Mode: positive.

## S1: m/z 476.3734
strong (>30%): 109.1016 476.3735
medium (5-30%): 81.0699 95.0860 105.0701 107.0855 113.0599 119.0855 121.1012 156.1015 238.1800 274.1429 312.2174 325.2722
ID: Composition C29H50NO4+; not identified further. (p = 0.94). RT = 9.3 min.
Peak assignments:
- 81.0699 = C6H9+
- 95.0860 = C7H11+
- 105.0701 = C8H9+
- 107.0855 = C8H11+
- 109.1016 = C8H13+
- 113.0599 = C6H9O2+
- 119.0855 = C9H11+
- 156.1015 = C8H14NO2+
- 238.1800 = C14H24NO2+
- 312.2174 = C17H30NO4+ (loss of C12H20)
- 325.2722 = C20H37O3+ (loss of C9H13NO)
- 476.3735 = precursor

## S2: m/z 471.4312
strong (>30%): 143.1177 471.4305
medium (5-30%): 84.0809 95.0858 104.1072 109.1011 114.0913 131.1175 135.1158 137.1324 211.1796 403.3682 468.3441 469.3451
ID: C31H55N2O+; most likely C31H54N2O as [M+H]+. No structure assigned. (p = 0.98). RT = 9.4 min.
Peak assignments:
- 84.0809 = C5H10N+
- 95.0858 = C7H11+
- 104.1072 = C5H14NO+
- 109.1011 = C8H13+
- 114.0913 = C6H12NO+
- 131.1175 = C6H15N2O+
- 143.1177 = C7H15N2O+
- 211.1796 = C12H23N2O+
- 403.3682 = C26H47N2O+ (loss of C5H8)
- 471.4305 = precursor

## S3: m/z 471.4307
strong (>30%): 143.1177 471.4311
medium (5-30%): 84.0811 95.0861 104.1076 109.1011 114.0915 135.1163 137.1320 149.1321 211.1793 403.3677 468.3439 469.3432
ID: C31H55N2O+; most likely C31H54N2O as [M+H]+. No structure assigned. (p = 0.98). RT = 9.5 min.
Peak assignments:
- 84.0811 = C5H10N+
- 95.0861 = C7H11+
- 104.1076 = C5H14NO+
- 109.1011 = C8H13+
- 114.0915 = C6H12NO+
- 143.1177 = C7H15N2O+
- 149.1321 = C11H17+
- 211.1793 = C12H23N2O+
- 403.3677 = C26H47N2O+ (loss of C5H8)
- 471.4311 = precursor

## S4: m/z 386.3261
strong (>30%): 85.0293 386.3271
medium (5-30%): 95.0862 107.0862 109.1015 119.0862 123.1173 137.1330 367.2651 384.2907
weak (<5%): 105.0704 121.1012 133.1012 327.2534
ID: Level 3: CAR 15:0 | C22H43NO4 | [M+H]+. RT = 9.6 min.
Peak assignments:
- 85.0293 = C4H5O2+
- 95.0862 = C7H11+
- 105.0704 = C8H9+
- 107.0862 = C8H11+
- 109.1015 = C8H13+
- 119.0862 = C9H11+
- 327.2534 = C19H35O4+ (loss of C3H9N)
- 386.3271 = precursor

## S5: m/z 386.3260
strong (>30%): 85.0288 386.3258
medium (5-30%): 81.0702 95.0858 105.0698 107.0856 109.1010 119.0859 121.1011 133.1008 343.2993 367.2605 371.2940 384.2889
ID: Composition C22H44NO4+; not identified further. (p = 0.98). RT = 9.7 min.
Peak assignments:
- 81.0702 = C6H9+
- 85.0288 = C4H5O2+
- 95.0858 = C7H11+
- 105.0698 = C8H9+
- 107.0856 = C8H11+
- 109.1010 = C8H13+
- 119.0859 = C9H11+
- 386.3258 = precursor

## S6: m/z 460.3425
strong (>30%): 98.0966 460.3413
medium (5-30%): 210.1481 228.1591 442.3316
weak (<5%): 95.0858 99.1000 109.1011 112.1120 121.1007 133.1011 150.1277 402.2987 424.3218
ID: Composition C28H46NO4+; not identified further. (p = 1.00). RT = 9.7 min.
Peak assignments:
- 95.0858 = C7H11+
- 98.0966 = C6H12N+
- 109.1011 = C8H13+
- 112.1120 = C7H14N+
- 150.1277 = C10H16N+
- 210.1481 = C12H20NO2+
- 228.1591 = C12H22NO3+
- 402.2987 = C25H40NO3+ (loss of C3H6O)
- 424.3218 = C28H42NO2+ (loss of 2 H2O)
- 442.3316 = C28H44NO3+ (loss of H2O)
- 460.3413 = precursor

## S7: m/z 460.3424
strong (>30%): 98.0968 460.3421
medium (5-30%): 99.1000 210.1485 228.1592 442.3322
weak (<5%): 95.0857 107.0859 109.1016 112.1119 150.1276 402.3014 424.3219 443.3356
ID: Composition C28H46NO4+; not identified further. (p = 1.00). RT = 9.7 min.
Peak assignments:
- 95.0857 = C7H11+
- 98.0968 = C6H12N+
- 150.1276 = C10H16N+
- 210.1485 = C12H20NO2+
- 228.1592 = C12H22NO3+
- 424.3219 = C28H42NO2+ (loss of 2 H2O)
- 442.3322 = C28H44NO3+ (loss of H2O)
- 460.3421 = precursor

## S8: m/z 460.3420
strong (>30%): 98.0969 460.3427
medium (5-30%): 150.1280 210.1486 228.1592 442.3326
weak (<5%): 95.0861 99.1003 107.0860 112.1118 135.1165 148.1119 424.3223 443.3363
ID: Composition C28H46NO4+; not identified further. (p = 1.00). RT = 9.7 min.
Peak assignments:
- 98.0969 = C6H12N+
- 150.1280 = C10H16N+
- 210.1486 = C12H20NO2+
- 228.1592 = C12H22NO3+
- 424.3223 = C28H42NO2+ (loss of 2 H2O)
- 442.3326 = C28H44NO3+ (loss of H2O)
- 460.3427 = precursor

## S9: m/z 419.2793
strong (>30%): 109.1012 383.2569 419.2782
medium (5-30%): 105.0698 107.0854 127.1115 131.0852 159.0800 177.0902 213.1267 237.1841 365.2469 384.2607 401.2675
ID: Composition C25H39O5+; not identified further. Likely class: Prenol lipids. (p = 1.00). RT = 9.8 min.
Peak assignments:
- 105.0698 = C8H9+
- 107.0854 = C8H11+
- 109.1012 = C8H13+
- 127.1115 = C8H15O+
- 131.0852 = C10H11+
- 159.0800 = C11H11O+
- 177.0902 = C11H13O2+
- 213.1267 = C15H17O+
- 237.1841 = C15H25O2+ (loss of C10H14O3)
- 365.2469 = C25H33O2+ (loss of 3 H2O)
- 383.2569 = C25H35O3+ (loss of 2 H2O)
- 401.2675 = C25H37O4+ (loss of H2O)
- 419.2782 = precursor

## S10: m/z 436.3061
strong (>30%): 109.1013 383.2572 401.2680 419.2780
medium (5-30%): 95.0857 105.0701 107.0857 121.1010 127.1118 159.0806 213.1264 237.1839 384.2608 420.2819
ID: Composition C25H42NO5+; not identified further. (p = 1.00). RT = 9.8 min.
Peak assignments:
- 95.0857 = C7H11+
- 105.0701 = C8H9+
- 107.0857 = C8H11+
- 109.1013 = C8H13+
- 127.1118 = C8H15O+
- 159.0806 = C11H11O+
- 213.1264 = C15H17O+
- 237.1839 = C15H25O2+ (loss of C10H17NO3)
- 383.2572 = C25H35O3+ (loss of 2 H2O + NH3)
- 401.2680 = C25H37O4+ (loss of H2O + NH3)
- 419.2780 = C25H39O5+ (loss of NH3)

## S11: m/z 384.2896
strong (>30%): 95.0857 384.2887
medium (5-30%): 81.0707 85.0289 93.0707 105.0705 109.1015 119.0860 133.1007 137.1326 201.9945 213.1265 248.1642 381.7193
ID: C25H38NO2+; most likely C25H37NO2 as [M+H]+. No structure assigned. (p = 0.85). RT = 9.9 min.
Peak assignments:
- 81.0707 = C6H9+
- 85.0289 = C4H5O2+
- 93.0707 = C7H9+
- 95.0857 = C7H11+
- 105.0705 = C8H9+
- 109.1015 = C8H13+
- 119.0860 = C9H11+
- 213.1265 = C15H17O+ (loss of C10H21NO)
- 248.1642 = C15H22NO2+ (loss of C10H16)
- 384.2887 = precursor

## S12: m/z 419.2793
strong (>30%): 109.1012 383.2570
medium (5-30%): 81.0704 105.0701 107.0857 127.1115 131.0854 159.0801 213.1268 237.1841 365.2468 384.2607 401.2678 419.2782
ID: Composition C25H39O5+; not identified further. (p = 1.00). RT = 9.9 min.
Peak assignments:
- 81.0704 = C6H9+
- 105.0701 = C8H9+
- 107.0857 = C8H11+
- 109.1012 = C8H13+
- 127.1115 = C8H15O+
- 131.0854 = C10H11+
- 159.0801 = C11H11O+
- 213.1268 = C15H17O+
- 237.1841 = C15H25O2+ (loss of C10H14O3)
- 365.2468 = C25H33O2+ (loss of 3 H2O)
- 383.2570 = C25H35O3+ (loss of 2 H2O)
- 401.2678 = C25H37O4+ (loss of H2O)
- 419.2782 = precursor

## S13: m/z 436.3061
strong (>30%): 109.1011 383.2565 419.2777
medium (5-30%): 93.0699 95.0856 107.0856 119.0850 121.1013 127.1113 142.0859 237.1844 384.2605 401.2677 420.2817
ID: Composition C25H42NO5+; not identified further. (p = 1.00). RT = 9.9 min.
Peak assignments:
- 93.0699 = C7H9+
- 95.0856 = C7H11+
- 107.0856 = C8H11+
- 109.1011 = C8H13+
- 119.0850 = C9H11+
- 127.1113 = C8H15O+
- 237.1844 = C15H25O2+ (loss of C10H17NO3)
- 383.2565 = C25H35O3+ (loss of 2 H2O + NH3)
- 401.2677 = C25H37O4+ (loss of H2O + NH3)
- 419.2777 = C25H39O5+ (loss of NH3)

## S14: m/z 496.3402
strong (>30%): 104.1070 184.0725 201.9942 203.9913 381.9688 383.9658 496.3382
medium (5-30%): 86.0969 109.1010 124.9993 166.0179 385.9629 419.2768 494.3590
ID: [M+H]+ of LPC 16:0, C24H50NO7P (rule-based lipid annotation). The spectrum gives chain length, not branching or attachment site. RT = 9.9 min.
Peak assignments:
- 86.0969 = C5H12N+
- 104.1070 = C5H14NO+
- 109.1010 = C8H13+
- 124.9993 = C2H6O4P+
- 184.0725 = C5H15NO4P+
- 496.3382 = precursor

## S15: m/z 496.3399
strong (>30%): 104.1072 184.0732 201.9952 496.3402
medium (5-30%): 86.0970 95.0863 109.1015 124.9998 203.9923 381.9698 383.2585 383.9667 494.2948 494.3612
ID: Lipid: LPC 16:0 (C24H50NO7P, [M+H]+). Branching and the place of the chain on the backbone are not determined. RT = 10.0 min.
Peak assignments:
- 86.0970 = C5H12N+
- 95.0863 = C7H11+
- 104.1072 = C5H14NO+
- 109.1015 = C8H13+
- 124.9998 = C2H6O4P+
- 184.0732 = C5H15NO4P+
- 496.3402 = precursor

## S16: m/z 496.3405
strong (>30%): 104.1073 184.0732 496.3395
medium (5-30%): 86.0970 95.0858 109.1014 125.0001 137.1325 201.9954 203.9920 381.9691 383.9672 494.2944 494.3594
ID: [M+H]+ of LPC 16:0, C24H50NO7P (rule-based lipid annotation). RT = 10.0 min.
Peak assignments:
- 86.0970 = C5H12N+
- 95.0858 = C7H11+
- 104.1073 = C5H14NO+
- 109.1014 = C8H13+
- 125.0001 = C2H6O4P+
- 184.0732 = C5H15NO4P+
- 496.3395 = precursor

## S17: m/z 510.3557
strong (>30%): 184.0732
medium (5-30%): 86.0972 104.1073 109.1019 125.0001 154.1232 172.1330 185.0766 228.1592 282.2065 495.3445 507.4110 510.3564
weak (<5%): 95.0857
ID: Fragments are those of a lysophosphatidylcholine. Mass fits LPC 17:0, C25H52NO7P, as [M+H]+. The spectrum gives chain length, not branching or attachment site. RT = 10.1 min.
Peak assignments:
- 86.0972 = C5H12N+
- 95.0857 = C7H11+
- 104.1073 = C5H14NO+
- 109.1019 = C8H13+
- 125.0001 = C2H6O4P+
- 154.1232 = C9H16NO+
- 172.1330 = C9H18NO2+
- 184.0732 = C5H15NO4P+
- 228.1592 = C12H22NO3+
- 510.3564 = precursor

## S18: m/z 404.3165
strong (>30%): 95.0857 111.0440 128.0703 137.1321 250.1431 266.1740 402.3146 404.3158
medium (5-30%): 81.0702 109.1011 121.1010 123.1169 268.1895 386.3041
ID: Composition C25H42NO3+; not identified further. (p = 0.99). RT = 10.2 min.
Peak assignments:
- 81.0702 = C6H9+
- 95.0857 = C7H11+
- 109.1011 = C8H13+
- 111.0440 = C6H7O2+
- 128.0703 = C6H10NO2+
- 250.1431 = C14H20NO3+ (loss of C11H22)
- 266.1740 = C15H24NO3+ (loss of C10H18)
- 268.1895 = C15H26NO3+ (loss of C10H16)
- 386.3041 = C25H40NO2+ (loss of H2O)
- 404.3158 = precursor

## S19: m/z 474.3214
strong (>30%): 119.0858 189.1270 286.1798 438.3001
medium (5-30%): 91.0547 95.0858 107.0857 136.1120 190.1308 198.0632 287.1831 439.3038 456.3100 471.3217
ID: Composition C28H44NO5+; not identified further. (p = 0.95). RT = 10.2 min.
Peak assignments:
- 91.0547 = C7H7+
- 95.0858 = C7H11+
- 107.0857 = C8H11+
- 119.0858 = C9H11+
- 136.1120 = C9H14N+
- 189.1270 = C13H17O+
- 286.1798 = C18H24NO2+ (loss of C10H20O3)
- 438.3001 = C28H40NO3+ (loss of 2 H2O)
- 456.3100 = C28H42NO4+ (loss of H2O)

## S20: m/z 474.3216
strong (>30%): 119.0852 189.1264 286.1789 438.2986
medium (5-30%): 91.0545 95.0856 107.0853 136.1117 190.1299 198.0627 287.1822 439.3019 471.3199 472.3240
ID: Composition C28H44NO5+; not identified further. (p = 0.95). RT = 10.3 min.
Peak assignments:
- 91.0545 = C7H7+
- 95.0856 = C7H11+
- 107.0853 = C8H11+
- 119.0852 = C9H11+
- 136.1117 = C9H14N+
- 189.1264 = C13H17O+
- 286.1789 = C18H24NO2+ (loss of C10H20O3)
- 438.2986 = C28H40NO3+ (loss of 2 H2O)

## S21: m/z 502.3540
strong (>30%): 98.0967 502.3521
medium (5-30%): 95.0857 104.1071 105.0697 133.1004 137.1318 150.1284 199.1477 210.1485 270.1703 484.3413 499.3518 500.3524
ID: C30H48NO5+; most likely C30H47NO5 as [M+H]+. No structure assigned. (p = 0.95). RT = 10.3 min.
Peak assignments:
- 95.0857 = C7H11+
- 98.0967 = C6H12N+
- 104.1071 = C5H14NO+
- 105.0697 = C8H9+
- 150.1284 = C10H16N+
- 199.1477 = C15H19+
- 210.1485 = C12H20NO2+
- 270.1703 = C14H24NO4+
- 484.3413 = C30H46NO4+ (loss of H2O)
- 502.3521 = precursor

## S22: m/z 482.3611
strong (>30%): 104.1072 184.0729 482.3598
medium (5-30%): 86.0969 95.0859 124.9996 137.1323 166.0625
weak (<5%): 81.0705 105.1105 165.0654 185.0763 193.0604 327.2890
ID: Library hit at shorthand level: LPC O-16:0 | C24H52NO6P | [M+H]+. RT = 10.3 min.
Peak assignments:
- 86.0969 = C5H12N+
- 104.1072 = C5H14NO+
- 124.9996 = C2H6O4P+
- 166.0625 = C5H13NO3P+
- 184.0729 = C5H15NO4P+
- 482.3598 = precursor

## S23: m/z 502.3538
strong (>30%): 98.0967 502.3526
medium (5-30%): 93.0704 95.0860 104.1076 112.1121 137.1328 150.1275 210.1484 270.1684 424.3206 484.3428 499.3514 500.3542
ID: C30H48NO5+; most likely C30H47NO5 as [M+H]+. No structure assigned. (p = 0.95). RT = 10.3 min.
Peak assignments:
- 93.0704 = C7H9+
- 95.0860 = C7H11+
- 98.0967 = C6H12N+
- 104.1076 = C5H14NO+
- 112.1121 = C7H14N+
- 150.1275 = C10H16N+
- 210.1484 = C12H20NO2+
- 270.1684 = C14H24NO4+
- 424.3206 = C28H42NO2+ (loss of C2H6O3)
- 484.3428 = C30H46NO4+ (loss of H2O)
- 502.3526 = precursor

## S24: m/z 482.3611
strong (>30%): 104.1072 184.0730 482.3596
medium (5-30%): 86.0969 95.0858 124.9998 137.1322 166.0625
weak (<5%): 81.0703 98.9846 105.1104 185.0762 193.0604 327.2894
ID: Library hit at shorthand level: LPC O-16:0 | C24H52NO6P | [M+H]+. RT = 10.3 min.
Peak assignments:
- 86.0969 = C5H12N+
- 98.9846 = H4O4P+
- 104.1072 = C5H14NO+
- 124.9998 = C2H6O4P+
- 166.0625 = C5H13NO3P+
- 184.0730 = C5H15NO4P+
- 482.3596 = precursor

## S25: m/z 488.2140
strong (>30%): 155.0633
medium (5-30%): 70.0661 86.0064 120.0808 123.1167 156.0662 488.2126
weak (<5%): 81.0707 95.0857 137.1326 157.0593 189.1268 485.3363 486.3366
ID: C26H35ClN3O2S+; most likely C26H34ClN3O2S as [M+H]+. No structure assigned. (p = 0.74). RT = 10.4 min.
Peak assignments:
- 70.0661 = C4H8N+
- 86.0064 = C3H4NS+
- 120.0808 = C8H10N+
- 488.2126 = precursor

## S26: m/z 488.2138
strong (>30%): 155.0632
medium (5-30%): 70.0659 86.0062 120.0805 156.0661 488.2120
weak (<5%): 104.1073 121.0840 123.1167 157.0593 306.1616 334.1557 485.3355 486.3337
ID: C26H35ClN3O2S+; most likely C26H34ClN3O2S as [M+H]+. No structure assigned. (p = 0.75). RT = 10.4 min.
Peak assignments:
- 70.0659 = C4H8N+
- 86.0062 = C3H4NS+
- 120.0805 = C8H10N+
- 488.2120 = precursor

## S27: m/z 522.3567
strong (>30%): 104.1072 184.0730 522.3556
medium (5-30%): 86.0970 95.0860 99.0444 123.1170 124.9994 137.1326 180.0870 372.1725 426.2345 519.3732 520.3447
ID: LPC 18:1, C26H52NO7P, [M+H]+; lysophosphatidylcholine by its class-specific fragments. RT = 10.4 min.
Peak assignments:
- 86.0970 = C5H12N+
- 95.0860 = C7H11+
- 99.0444 = C5H7O2+
- 104.1072 = C5H14NO+
- 124.9994 = C2H6O4P+
- 184.0730 = C5H15NO4P+
- 522.3556 = precursor

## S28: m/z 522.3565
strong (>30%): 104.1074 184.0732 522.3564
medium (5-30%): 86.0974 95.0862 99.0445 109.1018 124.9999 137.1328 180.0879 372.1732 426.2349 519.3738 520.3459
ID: Level 3: LPC 18:1 | C26H52NO7P | [M+H]+. RT = 10.4 min.
Peak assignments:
- 86.0974 = C5H12N+
- 95.0862 = C7H11+
- 99.0445 = C5H7O2+
- 104.1074 = C5H14NO+
- 109.1018 = C8H13+
- 124.9999 = C2H6O4P+
- 184.0732 = C5H15NO4P+
- 522.3564 = precursor

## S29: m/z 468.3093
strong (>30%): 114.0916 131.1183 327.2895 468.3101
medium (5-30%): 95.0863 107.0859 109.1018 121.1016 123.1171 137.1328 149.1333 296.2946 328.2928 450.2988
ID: Level 3: LPE 17:0 | C22H46NO7P | [M+H]+. RT = 10.6 min.
Peak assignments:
- 95.0863 = C7H11+
- 107.0859 = C8H11+
- 109.1018 = C8H13+
- 114.0916 = C6H12NO+
- 149.1333 = C11H17+
- 296.2946 = C19H38NO+ (loss of C3H9O6P)
- 327.2895 = C20H39O3+ (loss of C2H8NO4P)
- 450.2988 = C22H45NO6P+ (loss of H2O)
- 468.3101 = precursor

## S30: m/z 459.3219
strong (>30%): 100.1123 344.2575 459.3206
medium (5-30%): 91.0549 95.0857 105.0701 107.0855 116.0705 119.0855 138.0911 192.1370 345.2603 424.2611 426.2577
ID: C27H43N2O4+; most likely C27H42N2O4 as [M+H]+. No structure assigned. (p = 0.95). RT = 10.7 min.
Peak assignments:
- 91.0549 = C7H7+
- 95.0857 = C7H11+
- 100.1123 = C6H14N+
- 105.0701 = C8H9+
- 107.0855 = C8H11+
- 116.0705 = C5H10NO2+
- 119.0855 = C9H11+
- 138.0911 = C8H12NO+
- 192.1370 = C12H18NO+
- 344.2575 = C22H34NO2+ (loss of C5H9NO2)
- 459.3206 = precursor

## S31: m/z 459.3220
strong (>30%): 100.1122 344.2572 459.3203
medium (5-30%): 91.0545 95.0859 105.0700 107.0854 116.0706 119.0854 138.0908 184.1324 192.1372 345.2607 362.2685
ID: C27H43N2O4+; most likely C27H42N2O4 as [M+H]+. No structure assigned. (p = 0.96). RT = 10.7 min.
Peak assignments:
- 91.0545 = C7H7+
- 95.0859 = C7H11+
- 100.1122 = C6H14N+
- 105.0700 = C8H9+
- 107.0854 = C8H11+
- 116.0706 = C5H10NO2+
- 119.0854 = C9H11+
- 138.0908 = C8H12NO+
- 184.1324 = C10H18NO2+
- 192.1372 = C12H18NO+
- 344.2572 = C22H34NO2+ (loss of C5H9NO2)
- 362.2685 = C22H36NO3+ (loss of C5H7NO)
- 459.3203 = precursor

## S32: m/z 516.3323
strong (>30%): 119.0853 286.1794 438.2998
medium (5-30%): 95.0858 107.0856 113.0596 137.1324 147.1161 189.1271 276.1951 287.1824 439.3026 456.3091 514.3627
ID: Composition C30H46NO6+; not identified further. (p = 0.96). RT = 11.1 min.
Peak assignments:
- 95.0858 = C7H11+
- 107.0856 = C8H11+
- 113.0596 = C6H9O2+
- 119.0853 = C9H11+
- 147.1161 = C11H15+
- 189.1271 = C13H17O+
- 276.1951 = C17H26NO2+
- 286.1794 = C18H24NO2+
- 438.2998 = C28H40NO3+ (loss of C2H6O3)
- 456.3091 = C28H42NO4+ (loss of C2H4O2)

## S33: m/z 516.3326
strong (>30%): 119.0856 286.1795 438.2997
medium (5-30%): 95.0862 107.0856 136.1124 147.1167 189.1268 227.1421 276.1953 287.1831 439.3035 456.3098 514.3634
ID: Composition C30H46NO6+; not identified further. (p = 0.96). RT = 11.1 min.
Peak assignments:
- 95.0862 = C7H11+
- 107.0856 = C8H11+
- 119.0856 = C9H11+
- 136.1124 = C9H14N+
- 147.1167 = C11H15+
- 189.1268 = C13H17O+
- 227.1421 = C16H19O+
- 276.1953 = C17H26NO2+
- 286.1795 = C18H24NO2+
- 438.2997 = C28H40NO3+ (loss of C2H6O3)
- 456.3098 = C28H42NO4+ (loss of C2H4O2)

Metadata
Source: Tethya (sponge)
This injection: extract: dichloromethane-methanol (1:1); setting: Solomon Islands; method: C18 reversed phase, positive ESI, Bruker ImpactII Qq-TOF; material: frozen sponge tissue
Data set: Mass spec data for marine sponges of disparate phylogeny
Tags: Marine sponge, Natural products
